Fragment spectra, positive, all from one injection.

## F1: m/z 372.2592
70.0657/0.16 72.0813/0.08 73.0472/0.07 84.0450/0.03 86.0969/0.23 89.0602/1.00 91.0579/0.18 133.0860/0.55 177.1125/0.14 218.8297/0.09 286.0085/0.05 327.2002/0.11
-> The ion is C16H38NO8+. Likely class: Organooxygen compounds. tR 3.6 min.
Peaks: 177.1125 = C8H17O4+; 133.0860 = C6H13O3+; 89.0602 = C4H9O2+

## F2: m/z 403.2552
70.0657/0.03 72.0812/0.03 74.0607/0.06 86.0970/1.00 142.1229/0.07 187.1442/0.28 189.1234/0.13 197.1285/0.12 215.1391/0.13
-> C18H35N4O6+; most likely C18H34N4O6 as [M+H]+. No structure assigned. Likely class: Polypeptides. tR 3.6 min.
Peaks: 215.1391 = C10H19N2O3+; 197.1285 = C10H17N2O2+; 189.1234 = C8H17N2O3+; 187.1442 = C9H19N2O2+; 142.1229 = C8H16NO+; 86.0970 = C5H12N+; 74.0607 = C3H8NO+

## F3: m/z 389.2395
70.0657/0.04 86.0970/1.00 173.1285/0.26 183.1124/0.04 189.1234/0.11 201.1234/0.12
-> C17H33N4O6+; most likely C17H32N4O6 as [M+H]+. No structure assigned. Likely class: Polypeptides. tR 3.6 min.
Candidates for C17H32N4O6 [M+H]+, with the chance of each: 12% CC(C)CC(NC(=O)C(N)CO)C(=O)NC(CC(C)C)C(=O)NCC(=O)O (in silico); 3% CCC(C)C(NC(=O)C(N)CO)C(=O)NC(CC(C)C)C(=O)NCC(=O)O (in silico); 85% not listed
Peaks: 201.1234 = C9H17N2O3+; 189.1234 = C8H17N2O3+; 173.1285 = C8H17N2O2+; 86.0970 = C5H12N+

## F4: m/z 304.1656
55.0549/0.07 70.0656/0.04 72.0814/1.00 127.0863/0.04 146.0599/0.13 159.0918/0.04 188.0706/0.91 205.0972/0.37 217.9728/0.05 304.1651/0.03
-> [M+H]+, C16H21N3O3, CC(C)C(N)C(=O)NC(Cc1c[nH]c2ccccc12)C(=O)O, Val-trp [level 2]. Belongs to Organic acids and derivatives > Carboxylic acids and derivatives. tR 3.6 min.
Peaks: 304.1651 = C16H22N3O3+ precursor; 205.0972 = C11H13N2O2+; 188.0706 = C11H10NO2+; 159.0918 = C10H11N2+ tryptophan immonium; 146.0599 = C9H8NO+; 127.0863 = C6H11N2O+; 72.0814 = C4H10N+ valine immonium; 70.0656 = C4H8N+; 55.0549 = C4H7+

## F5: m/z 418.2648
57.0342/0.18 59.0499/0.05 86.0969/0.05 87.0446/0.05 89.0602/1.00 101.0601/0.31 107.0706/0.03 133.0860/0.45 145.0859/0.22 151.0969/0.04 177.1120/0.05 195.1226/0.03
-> C17H40NO10+; most likely C17H36O10 as [M+NH4]+. No structure assigned. Likely class: Glycerolipids. tR 3.7 min.
Candidates for C17H36O10 [M+NH4]+, with the chance of each: 8% OCCOCCOCCOCCOCCOCC(O)COCCOCCO (in silico); 7% OCCOCCOCCOCCOCC(O)COCCOCCOCCO (in silico); 85% not listed
Peaks: 177.1120 = C8H17O4+; 145.0859 = C7H13O3+; 133.0860 = C6H13O3+; 101.0601 = C5H9O2+; 89.0602 = C4H9O2+; 87.0446 = C4H7O2+; 59.0499 = C3H7O+; 57.0342 = C3H5O+

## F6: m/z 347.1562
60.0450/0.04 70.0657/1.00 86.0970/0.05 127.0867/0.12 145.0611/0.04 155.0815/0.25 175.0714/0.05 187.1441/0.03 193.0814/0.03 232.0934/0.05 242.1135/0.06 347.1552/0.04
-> C13H23N4O7+; most likely C13H22N4O7 as [M+H]+. No structure assigned. Likely class: Polypeptides. tR 3.8 min.
Candidates for C13H22N4O7 [M+H]+, with the chance of each: 21% O=C(CNC(=O)C1CCCN1)NC(CO)C(=O)NC(CO)C(=O)O (in silico); 79% not listed
Peaks: 347.1552 = C13H23N4O7+ precursor; 242.1135 = C10H16N3O4+; 232.0934 = C8H14N3O5+; 175.0714 = C6H11N2O4+; 155.0815 = C7H11N2O2+; 145.0611 = C5H9N2O3+; 127.0867 = C6H11N2O+; 86.0970 = C5H12N+; 70.0657 = C4H8N+

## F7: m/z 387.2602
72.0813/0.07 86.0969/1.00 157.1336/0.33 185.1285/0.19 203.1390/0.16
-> C18H35N4O5+; most likely C18H34N4O5 as [M+H]+. No structure assigned. Likely class: Polypeptides. tR 3.8 min.
Candidates for C18H34N4O5 [M+H]+, with the chance of each: 5% CCC(C)C(N)C(=O)NC(C)C(=O)NC(C)C(=O)NC(C(=O)O)C(C)CC; 4% CC(C)CC(N)C(=O)NC(C)C(=O)NC(C)C(=O)NC(CC(C)C)C(=O)O (in silico); 4% CC(C)CC(NC(=O)C(C)NC(=O)C(CC(C)C)NC(=O)C(C)N)C(=O)O; 87% not listed
Peaks: 203.1390 = C9H19N2O3+; 185.1285 = C9H17N2O2+; 157.1336 = C8H17N2O+; 86.0969 = C5H12N+; 72.0813 = C4H10N+

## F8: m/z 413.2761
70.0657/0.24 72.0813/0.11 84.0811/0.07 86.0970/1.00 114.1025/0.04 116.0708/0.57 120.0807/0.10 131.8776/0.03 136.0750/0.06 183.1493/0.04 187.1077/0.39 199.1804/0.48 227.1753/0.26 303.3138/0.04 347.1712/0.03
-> C20H37N4O5+; most likely C20H36N4O5 as [M+H]+. No structure assigned. Likely class: Polypeptides. tR 3.8 min.
Candidates for C20H36N4O5 [M+H]+, with the chance of each: 18% CC(C)CC(N)C(=O)NC(CC(C)C)C(=O)NC(C)C(=O)N1CCCC1C(=O)O; 4% CCC(C)C(N)C(=O)NC(CC(C)C)C(=O)NC(C)C(=O)N1CCCC1C(=O)O; 4% CCC(C)C(NC(=O)C(N)CC(C)C)C(=O)NC(C)C(=O)N1CCCC1C(=O)O (in silico); 74% not listed
Peaks: 227.1753 = C12H23N2O2+; 199.1804 = C11H23N2O+; 187.1077 = C8H15N2O3+; 120.0807 = C8H10N+; 116.0708 = C5H10NO2+; 114.1025 = C5H12N3+; 86.0970 = C5H12N+; 84.0811 = C5H10N+; 72.0813 = C4H10N+; 70.0657 = C4H8N+

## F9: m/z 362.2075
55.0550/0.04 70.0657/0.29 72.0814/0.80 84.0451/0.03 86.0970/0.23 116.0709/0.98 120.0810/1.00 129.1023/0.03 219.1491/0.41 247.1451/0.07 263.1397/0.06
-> C19H28N3O4+; most likely C19H27N3O4 as [M+H]+. No structure assigned. Likely class: Carboxylic acids and derivatives. tR 3.9 min.
Candidates for C19H27N3O4 [M+H]+, with the chance of each: 17% NCCCCC(=O)NC(Cc1ccccc1)C(=O)N1CCCC1C(=O)O (in silico); 4% Val-Phe-Pro, CC(C)C(N)C(=O)NC(Cc1ccccc1)C(=O)N1CCCC1C(=O)O; 79% not listed
Peaks: 263.1397 = C14H19N2O3+; 247.1451 = C14H19N2O2+; 219.1491 = C13H19N2O+; 120.0810 = C8H10N+; 116.0709 = C5H10NO2+; 86.0970 = C5H12N+; 72.0814 = C4H10N+; 70.0657 = C4H8N+

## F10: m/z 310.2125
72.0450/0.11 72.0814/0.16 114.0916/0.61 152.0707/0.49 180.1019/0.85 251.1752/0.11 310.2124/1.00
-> The ion is C16H28N3O3+. tR 3.9 min.
Peaks: 310.2124 = C16H28N3O3+ precursor; 251.1752 = C14H23N2O2+; 180.1019 = C10H14NO2+; 152.0707 = C8H10NO2+; 114.0916 = C6H12NO+; 72.0814 = C4H10N+; 72.0450 = C3H6NO+

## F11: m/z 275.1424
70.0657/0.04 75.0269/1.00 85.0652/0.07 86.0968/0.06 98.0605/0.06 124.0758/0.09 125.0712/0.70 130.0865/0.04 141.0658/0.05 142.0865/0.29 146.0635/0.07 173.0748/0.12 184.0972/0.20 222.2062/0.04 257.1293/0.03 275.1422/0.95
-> The ion is C12H23N2O3S+. Likely class: Carboxylic acids and derivatives. tR 3.9 min.
Peaks: 275.1422 = C12H23N2O3S+ precursor; 184.0972 = C9H14NO3+; 173.0748 = C7H13N2OS+; 146.0635 = C6H12NOS+; 142.0865 = C7H12NO2+; 141.0658 = C6H9N2O2+; 125.0712 = C6H9N2O+; 124.0758 = C7H10NO+; 98.0605 = C5H8NO+; 86.0968 = C5H12N+; 85.0652 = C5H9O+; 75.0269 = C3H7S+

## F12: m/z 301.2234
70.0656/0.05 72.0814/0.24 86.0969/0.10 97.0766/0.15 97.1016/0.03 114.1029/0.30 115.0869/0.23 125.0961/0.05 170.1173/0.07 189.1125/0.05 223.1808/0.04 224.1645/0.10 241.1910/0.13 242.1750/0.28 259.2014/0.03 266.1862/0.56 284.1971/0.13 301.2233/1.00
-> C14H29N4O3+; most likely C14H28N4O3 as [M+H]+. No structure assigned. Likely class: Fatty Acyls. tR 3.9 min.
Candidates for C14H28N4O3 [M+H]+, with the chance of each: 22% N=C(N)NCCCCNC(=O)CCCCCCCC(=O)O (in silico); 78% not listed
Peaks: 301.2233 = C14H29N4O3+ precursor; 284.1971 = C14H26N3O3+; 266.1862 = C14H24N3O2+; 259.2014 = C13H27N2O3+; 242.1750 = C13H24NO3+; 241.1910 = C13H25N2O2+; 224.1645 = C13H22NO2+; 223.1808 = C13H23N2O+; 170.1173 = C9H16NO2+; 125.0961 = C8H13O+; 115.0869 = C5H11N2O+; 114.1029 = C5H12N3+; 97.1016 = C7H13+; 97.0766 = C5H9N2+; 86.0969 = C5H12N+; 72.0814 = C4H10N+; 70.0656 = C4H8N+

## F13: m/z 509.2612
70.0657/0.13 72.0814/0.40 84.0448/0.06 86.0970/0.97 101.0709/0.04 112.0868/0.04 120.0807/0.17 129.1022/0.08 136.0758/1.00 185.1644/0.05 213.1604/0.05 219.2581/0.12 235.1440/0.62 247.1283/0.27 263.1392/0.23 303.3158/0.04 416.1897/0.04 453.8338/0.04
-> C24H37N4O8+; most likely C24H36N4O8 as [M+H]+. No structure assigned. Likely class: Polypeptides. tR 4.0 min.
Candidates for C24H36N4O8 [M+H]+, with the chance of each: 13% CC(C)CC(NC(=O)C(CC(=O)O)NC(=O)C(Cc1ccc(O)cc1)NC(=O)C(N)C(C)C)C(=O)O (in silico); 3% CCC(C)C(NC(=O)C(CC(=O)O)NC(=O)C(Cc1ccc(O)cc1)NC(=O)C(N)C(C)C)C(=O)O (in silico); 84% not listed
Peaks: 263.1392 = C14H19N2O3+; 235.1440 = C13H19N2O2+; 213.1604 = C11H21N2O2+; 136.0758 = C8H10NO+; 129.1022 = C6H13N2O+; 120.0807 = C8H10N+; 101.0709 = C4H9N2O+; 86.0970 = C5H12N+; 84.0448 = C4H6NO+; 72.0814 = C4H10N+; 70.0657 = C4H8N+

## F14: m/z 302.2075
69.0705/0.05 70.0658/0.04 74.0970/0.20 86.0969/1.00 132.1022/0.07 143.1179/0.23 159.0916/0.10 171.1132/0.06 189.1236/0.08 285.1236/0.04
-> C14H28N3O4+; most likely C14H27N3O4 as [M+H]+. No structure assigned. tR 4.0 min.
Candidates for C14H27N3O4 [M+H]+, with the chance of each: 13% CC(C)CC(N)C(=O)NCC(=O)NC(CC(C)C)C(=O)O; 8% Leu-Gly-Ile, CCC(C)C(NC(=O)CNC(=O)C(N)CC(C)C)C(=O)O; 7% Ile-Gly-Leu, CCC(C)C(N)C(=O)NCC(=O)NC(CC(C)C)C(=O)O; 5% Ile-Gly-Ile, CCC(C)C(N)C(=O)NCC(=O)NC(C(=O)O)C(C)CC; 67% not listed
Peaks: 189.1236 = C8H17N2O3+; 171.1132 = C8H15N2O2+; 159.0916 = C10H11N2+; 143.1179 = C7H15N2O+; 132.1022 = C6H14NO2+; 86.0969 = C5H12N+; 74.0970 = C4H12N+; 69.0705 = C5H9+

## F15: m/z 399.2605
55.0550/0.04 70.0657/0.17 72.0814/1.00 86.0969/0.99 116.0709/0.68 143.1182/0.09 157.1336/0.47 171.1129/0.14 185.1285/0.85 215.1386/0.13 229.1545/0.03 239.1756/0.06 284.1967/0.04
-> C19H35N4O5+; most likely C19H34N4O5 as [M+H]+. No structure assigned. tR 4.0 min.
Candidates for C19H34N4O5 [M+H]+, with the chance of each: 5% CCC(C)C(N)C(=O)NC(C)C(=O)NC(C(=O)N1CCCC1C(=O)O)C(C)C; 3% CC(C)CC(NC(=O)C(C)N)C(=O)NC(C(=O)N1CCCC1C(=O)O)C(C)C (in silico); 3% CCC(C)C(NC(=O)C(C)N)C(=O)NC(C(=O)N1CCCC1C(=O)O)C(C)C (in silico); 89% not listed
Peaks: 284.1967 = C14H26N3O3+; 239.1756 = C13H23N2O2+; 185.1285 = C9H17N2O2+; 171.1129 = C8H15N2O2+; 157.1336 = C8H17N2O+; 143.1182 = C7H15N2O+; 116.0709 = C5H10NO2+; 86.0969 = C5H12N+; 72.0814 = C4H10N+; 70.0657 = C4H8N+; 55.0550 = C4H7+

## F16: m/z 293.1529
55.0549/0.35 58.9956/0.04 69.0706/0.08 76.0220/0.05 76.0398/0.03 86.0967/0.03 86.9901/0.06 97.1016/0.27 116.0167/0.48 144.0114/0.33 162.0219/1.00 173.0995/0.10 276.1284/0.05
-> The ion is C12H25N2O4S+. Likely class: Carboxylic acids and derivatives. tR 4.1 min.
Candidates for C12H24N2O4S [M+H]+, with the chance of each: 43% S-(1-hydroxy-3-methylhexan-3-yl)-cysteinylglycine, CCCC(C)(CCO)SCC(N)C(=O)NCC(=O)O; 6% CCCC(SCC(N)C(=O)NCC(=O)O)C(C)CO; 3% CCCC(C)(CCO)NC(CS)C(=O)NCC(=O)O; 48% not listed
Peaks: 173.0995 = C9H17OS+; 162.0219 = C5H8NO3S+; 144.0114 = C5H6NO2S+; 116.0167 = C4H6NOS+; 97.1016 = C7H13+; 86.9901 = C3H3OS+; 76.0220 = C2H6NS+; 69.0706 = C5H9+; 58.9956 = C2H3S+; 55.0549 = C4H7+

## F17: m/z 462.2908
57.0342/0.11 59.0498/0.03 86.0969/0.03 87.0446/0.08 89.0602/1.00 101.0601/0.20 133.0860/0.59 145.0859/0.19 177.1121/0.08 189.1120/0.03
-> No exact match. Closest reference: undecaethylene glycol, OCCOCCOCCOCCOCCOCCOCCOCCOCCOCCOCCO ([M+NH4]+ 520.3328), shifted by -58.0419 (-C3H6O). Likely C19H40O11, observed as [M+NH4]+. The scaffold is a hypothesis. tR 4.1 min.
Peaks: 177.1121 = C8H17O4+; 133.0860 = C6H13O3+; 89.0602 = C4H9O2+; 87.0446 = C4H7O2+

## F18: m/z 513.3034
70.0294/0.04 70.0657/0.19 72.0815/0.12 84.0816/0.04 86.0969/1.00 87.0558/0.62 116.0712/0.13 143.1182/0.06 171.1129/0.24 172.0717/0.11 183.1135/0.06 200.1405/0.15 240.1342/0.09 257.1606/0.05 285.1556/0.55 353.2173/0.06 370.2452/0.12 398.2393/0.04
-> C23H41N6O7+; most likely C23H40N6O7 as [M+H]+. No structure assigned. tR 4.1 min.
Peaks: 370.2452 = C17H32N5O4+; 285.1556 = C12H21N4O4+; 257.1606 = C11H21N4O3+; 240.1342 = C11H18N3O3+; 200.1405 = C9H18N3O2+; 183.1135 = C9H15N2O2+; 172.0717 = C6H10N3O3+; 171.1129 = C8H15N2O2+; 143.1182 = C7H15N2O+; 116.0712 = C5H10NO2+; 87.0558 = C3H7N2O+; 86.0969 = C5H12N+; 72.0815 = C4H10N+; 70.0657 = C4H8N+; 70.0294 = C3H4NO+

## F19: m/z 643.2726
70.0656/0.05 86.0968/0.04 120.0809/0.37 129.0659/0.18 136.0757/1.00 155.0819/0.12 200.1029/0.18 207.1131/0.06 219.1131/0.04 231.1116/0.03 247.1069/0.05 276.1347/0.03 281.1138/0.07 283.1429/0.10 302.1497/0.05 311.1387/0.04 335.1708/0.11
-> The ion is C30H39N6O10+. tR 4.1 min.
Peaks: 335.1708 = C15H27O8+; 281.1138 = C13H17N2O5+; 219.1131 = C12H15N2O2+; 207.1131 = C11H15N2O2+; 200.1029 = C8H14N3O3+; 155.0819 = C7H11N2O2+; 136.0757 = C8H10NO+; 129.0659 = C5H9N2O2+; 120.0809 = C8H10N+; 86.0968 = C5H12N+; 70.0656 = C4H8N+

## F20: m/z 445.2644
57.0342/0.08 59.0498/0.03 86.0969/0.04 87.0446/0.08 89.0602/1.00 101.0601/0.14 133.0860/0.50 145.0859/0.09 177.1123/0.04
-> C19H41O11+; most likely C19H40O11 as [M+H]+. No structure assigned. Likely class: Glycerolipids. tR 4.1 min.
Peaks: 145.0859 = C7H13O3+; 133.0860 = C6H13O3+; 101.0601 = C5H9O2+; 89.0602 = C4H9O2+; 87.0446 = C4H7O2+; 57.0342 = C3H5O+

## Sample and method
Source: Leptolyngbya boryana PCC 6306
Mass spectrometer: Q Exactive HF
Preparation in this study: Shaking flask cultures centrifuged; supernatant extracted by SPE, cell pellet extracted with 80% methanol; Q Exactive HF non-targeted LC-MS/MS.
Extract: solid phase extraction
Material: culture supernatant
Setting: shaking flask culture
Title: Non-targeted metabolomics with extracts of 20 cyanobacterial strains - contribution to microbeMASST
